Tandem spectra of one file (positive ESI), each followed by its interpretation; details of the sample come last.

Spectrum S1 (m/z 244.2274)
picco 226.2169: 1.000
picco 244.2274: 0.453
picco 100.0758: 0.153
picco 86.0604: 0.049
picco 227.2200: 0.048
Ion C14H30NO2+, likely [M+H]+ of C14H29NO2; structure open. Estimated probability 0.95. Retention time: 265 s.
Peaks: 86.0604: C4H8NO+; 100.0758: C5H10NO+; 226.2169: C14H28NO+; 244.2274: precursor

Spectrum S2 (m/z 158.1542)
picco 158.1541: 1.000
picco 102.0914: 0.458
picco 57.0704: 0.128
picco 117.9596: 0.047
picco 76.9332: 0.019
Ion C9H20NO+, likely [M+H]+ of C9H19NO; structure open. Estimated probability 0.97. Retention time: 275 s.
Peaks: 57.0704: C4H9+; 102.0914: C5H12NO+; 158.1541: precursor

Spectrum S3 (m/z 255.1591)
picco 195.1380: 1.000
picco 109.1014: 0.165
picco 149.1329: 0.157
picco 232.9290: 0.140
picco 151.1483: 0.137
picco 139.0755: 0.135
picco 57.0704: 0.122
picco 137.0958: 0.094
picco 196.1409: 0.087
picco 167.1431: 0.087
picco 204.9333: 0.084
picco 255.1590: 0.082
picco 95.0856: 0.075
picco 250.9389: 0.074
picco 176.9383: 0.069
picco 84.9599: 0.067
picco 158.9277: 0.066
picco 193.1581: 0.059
Ion C14H23O4+, likely [M+H]+ of C14H22O4; structure open. Estimated probability 0.90. Retention time: 286 s.
Peaks: 57.0704: C4H9+; 95.0856: C7H11+; 109.1014: C8H13+; 137.0958: C9H13O+; 139.0755: C8H11O2+; 149.1329: C11H17+; 151.1483: C11H19+; 167.1431: C11H19O+; 193.1581: C13H21O+; 195.1380: C12H19O2+; 255.1590: precursor

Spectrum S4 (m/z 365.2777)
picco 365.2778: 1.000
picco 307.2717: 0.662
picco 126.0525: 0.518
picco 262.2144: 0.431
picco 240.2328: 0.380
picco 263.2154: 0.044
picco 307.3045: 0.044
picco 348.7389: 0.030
Lauramidopropyl betaine, CCCCCCCCCCCC(=O)NCCC[N+](C)(C)CC(=O)[O-] or a close isomer (C19H38N2O3, [M+Na]+). Class: Carboxylic acids and derivatives. Estimated probability 0.94. Retention time: 296 s.
Ranked candidates for C19H38N2O3 [M+Na]+: 94% Lauramidopropyl betaine, CCCCCCCCCCCC(=O)NCCC[N+](C)(C)CC(=O)[O-]; 6% other
Peaks: 126.0525: C4H9NNaO2+; 240.2328: C15H30NO+; 262.2144: C15H29NNaO+; 307.2717: C17H36N2NaO+; 365.2778: precursor

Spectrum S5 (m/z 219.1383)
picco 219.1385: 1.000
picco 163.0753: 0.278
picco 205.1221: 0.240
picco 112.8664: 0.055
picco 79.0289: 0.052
Composition C14H19O2+; not identified further. Estimated probability 0.94. Retention time: 300 s.
Ranked candidates for C14H18O2 [M+H]+: 8% 2,2,7-trimethyl-5,8-dimethylidene-3,4-dihydrochromen-6-ol, C=c1c(O)c(C)c(=C)c2c1CCC(C)(C)O2; 4% 2,2-dimethyl-6-propyl-3H-chromen-4-one, CCCc1ccc2c(c1)C(=O)CC(C)(C)O2; 88% other
Peaks: 163.0753: C10H11O2+; 205.1221: C13H17O2+; 219.1385: precursor

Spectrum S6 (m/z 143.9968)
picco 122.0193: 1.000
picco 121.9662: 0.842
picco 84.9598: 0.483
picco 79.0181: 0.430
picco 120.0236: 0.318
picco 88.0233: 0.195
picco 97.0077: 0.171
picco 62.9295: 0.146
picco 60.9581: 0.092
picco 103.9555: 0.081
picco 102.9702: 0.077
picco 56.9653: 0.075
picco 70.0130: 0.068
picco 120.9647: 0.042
No annotation. Retention time: 302 s.

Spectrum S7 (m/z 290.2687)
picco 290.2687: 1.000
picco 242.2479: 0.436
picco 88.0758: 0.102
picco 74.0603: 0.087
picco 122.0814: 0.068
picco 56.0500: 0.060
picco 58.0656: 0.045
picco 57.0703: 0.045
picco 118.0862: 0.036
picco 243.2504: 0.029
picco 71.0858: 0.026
Composition C16H36NO3+; not identified further. Estimated probability 0.99. Retention time: 306 s.
Peaks: 56.0500: C3H6N+; 57.0703: C4H9+; 58.0656: C3H8N+; 71.0858: C5H11+; 74.0603: C3H8NO+; 88.0758: C4H10NO+; 118.0862: C5H12NO2+; 122.0814: C4H12NO3+; 242.2479: C15H32NO+; 290.2687: precursor

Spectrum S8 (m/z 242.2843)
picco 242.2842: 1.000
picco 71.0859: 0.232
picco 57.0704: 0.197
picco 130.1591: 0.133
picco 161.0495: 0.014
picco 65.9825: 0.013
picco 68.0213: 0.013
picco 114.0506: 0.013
Composition C16H36N+; not identified further. Class: Organonitrogen compounds. Estimated probability 1.00. Retention time: 323 s.
Peaks: 57.0704: C4H9+; 71.0859: C5H11+; 130.1591: C8H20N+; 242.2842: precursor

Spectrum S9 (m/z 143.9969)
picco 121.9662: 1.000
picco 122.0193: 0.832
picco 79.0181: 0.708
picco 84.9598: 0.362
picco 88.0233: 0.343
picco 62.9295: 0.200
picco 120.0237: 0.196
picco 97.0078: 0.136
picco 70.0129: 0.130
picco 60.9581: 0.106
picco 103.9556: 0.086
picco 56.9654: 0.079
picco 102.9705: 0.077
Unassigned. Retention time: 336 s.

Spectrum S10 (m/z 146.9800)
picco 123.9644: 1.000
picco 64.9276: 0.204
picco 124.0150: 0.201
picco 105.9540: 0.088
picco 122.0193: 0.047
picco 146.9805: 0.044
Unknown. Retention time: 338 s.

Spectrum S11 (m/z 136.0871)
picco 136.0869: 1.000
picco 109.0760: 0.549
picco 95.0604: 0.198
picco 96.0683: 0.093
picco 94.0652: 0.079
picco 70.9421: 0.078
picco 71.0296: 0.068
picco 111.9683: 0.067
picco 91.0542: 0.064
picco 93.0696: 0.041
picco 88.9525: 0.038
Composition C7H10N3+; not identified further. Estimated probability 1.00. Retention time: 364 s.
Peaks: 94.0652: C6H8N+; 95.0604: C5H7N2+; 109.0760: C6H9N2+; 136.0869: precursor

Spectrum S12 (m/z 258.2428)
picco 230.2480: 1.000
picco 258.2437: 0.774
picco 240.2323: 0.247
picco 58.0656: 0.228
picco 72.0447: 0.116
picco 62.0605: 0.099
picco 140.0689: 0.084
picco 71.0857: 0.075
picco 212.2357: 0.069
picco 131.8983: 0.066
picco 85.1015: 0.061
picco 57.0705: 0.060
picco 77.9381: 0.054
Ion C15H32NO2+, likely [M+H]+ of C15H31NO2; structure open. Estimated probability 0.91. Retention time: 380 s.
Ranked candidates for C15H31NO2 [M+H]+: 20% CCCCCCCCCCCCN(C=O)CCO (in silico); 80% other
Peaks: 57.0705: C4H9+; 58.0656: C3H8N+; 62.0605: C2H8NO+; 71.0857: C5H11+; 72.0447: C3H6NO+; 85.1015: C6H13+; 230.2480: C14H32NO+; 240.2323: C15H30NO+; 258.2437: precursor

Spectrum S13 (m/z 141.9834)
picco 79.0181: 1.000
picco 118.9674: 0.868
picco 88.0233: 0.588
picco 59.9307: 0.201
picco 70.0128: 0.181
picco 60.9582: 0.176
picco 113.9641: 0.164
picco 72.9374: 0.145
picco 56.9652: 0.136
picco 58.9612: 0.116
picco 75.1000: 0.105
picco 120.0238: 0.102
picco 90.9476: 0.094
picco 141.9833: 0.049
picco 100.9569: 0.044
Unknown. Retention time: 392 s.

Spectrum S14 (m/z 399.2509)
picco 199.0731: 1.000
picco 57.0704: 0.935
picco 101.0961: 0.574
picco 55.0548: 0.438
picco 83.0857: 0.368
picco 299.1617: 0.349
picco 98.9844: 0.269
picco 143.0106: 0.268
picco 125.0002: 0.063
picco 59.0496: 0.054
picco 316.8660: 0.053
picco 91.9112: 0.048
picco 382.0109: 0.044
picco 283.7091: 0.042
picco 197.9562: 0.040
Tri(butoxyethyl)phosphate, CCCCOCCOP(=O)(OCCOCCCC)OCCOCCCC; C18H39O7P, [M+H]+. No standard was run. Class: Organic phosphoric acids and derivatives. Estimated probability 0.97. Retention time: 393 s.
Ranked candidates for C18H39O7P [M+H]+: 97% Tri(butoxyethyl)phosphate, CCCCOCCOP(=O)(OCCOCCCC)OCCOCCCC; 3% other
Peaks: 55.0548: C4H7+; 57.0704: C4H9+ (*CCCC); 59.0496: C3H7O+; 83.0857: C6H11+; 98.9844: H4O4P+; 101.0961: C6H13O+ (*CCOCCCC); 125.0002: C2H6O4P+; 143.0106: C2H8O5P+; 199.0731: C6H16O5P+; 299.1617: C12H28O6P+ (*OP(=O)(OCCOCCCC)OCCOCCCC)

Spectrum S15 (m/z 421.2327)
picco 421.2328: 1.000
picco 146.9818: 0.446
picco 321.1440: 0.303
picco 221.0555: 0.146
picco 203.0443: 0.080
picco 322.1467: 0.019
Ion C18H39NaO7P+, likely [M+Na]+ of C18H39O7P; structure open. Class: Organic phosphoric acids and derivatives. Estimated probability 1.00. Retention time: 393 s.
Ranked candidates for C18H39O7P [M+Na]+: 17% Tri(butoxyethyl)phosphate, CCCCOCCOP(=O)(OCCOCCCC)OCCOCCCC; 83% other
Peaks: 146.9818: C2H5NaO4P+; 203.0443: C6H13NaO4P+; 221.0555: C6H15NaO5P+; 321.1440: C12H27NaO6P+; 421.2328: precursor

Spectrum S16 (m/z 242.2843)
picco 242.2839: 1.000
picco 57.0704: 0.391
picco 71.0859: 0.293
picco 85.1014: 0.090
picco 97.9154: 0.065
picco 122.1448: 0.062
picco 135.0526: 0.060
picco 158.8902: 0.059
Composition C16H36N+; not identified further. Class: Organonitrogen compounds. Estimated probability 1.00. Retention time: 393 s.
Peaks: 57.0704: C4H9+; 71.0859: C5H11+; 85.1014: C6H13+; 242.2839: precursor

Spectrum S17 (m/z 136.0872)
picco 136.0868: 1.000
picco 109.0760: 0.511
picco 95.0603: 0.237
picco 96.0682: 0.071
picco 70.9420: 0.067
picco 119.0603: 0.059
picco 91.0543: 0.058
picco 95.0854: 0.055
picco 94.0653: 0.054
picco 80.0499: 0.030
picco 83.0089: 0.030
Composition C7H10N3+; not identified further. Estimated probability 1.00. Retention time: 400 s.
Peaks: 80.0499: C5H6N+; 94.0653: C6H8N+; 95.0603: C5H7N2+; 109.0760: C6H9N2+; 119.0603: C7H7N2+; 136.0868: precursor

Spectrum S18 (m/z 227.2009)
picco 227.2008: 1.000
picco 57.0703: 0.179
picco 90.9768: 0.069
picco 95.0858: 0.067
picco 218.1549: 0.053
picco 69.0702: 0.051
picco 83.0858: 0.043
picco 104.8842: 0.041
Composition C14H27O2+; not identified further. Estimated probability 0.99. Retention time: 407 s.
Peaks: 57.0703: C4H9+; 69.0702: C5H9+; 83.0858: C6H11+; 95.0858: C7H11+; 227.2008: precursor

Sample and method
Source given for the study: C57BL/6N
MS platform: Q Exactive
Study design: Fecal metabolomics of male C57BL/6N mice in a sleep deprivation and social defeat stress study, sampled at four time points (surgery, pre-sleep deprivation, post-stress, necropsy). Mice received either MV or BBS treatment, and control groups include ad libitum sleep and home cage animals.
Latitude and longitude as deposited: 42.06 N, 87.67 W
Extract: methanol-water (1:1)
Method: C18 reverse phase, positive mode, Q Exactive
Time: pre sleep deprivation
Title: ONR Primary - Stool
MassIVE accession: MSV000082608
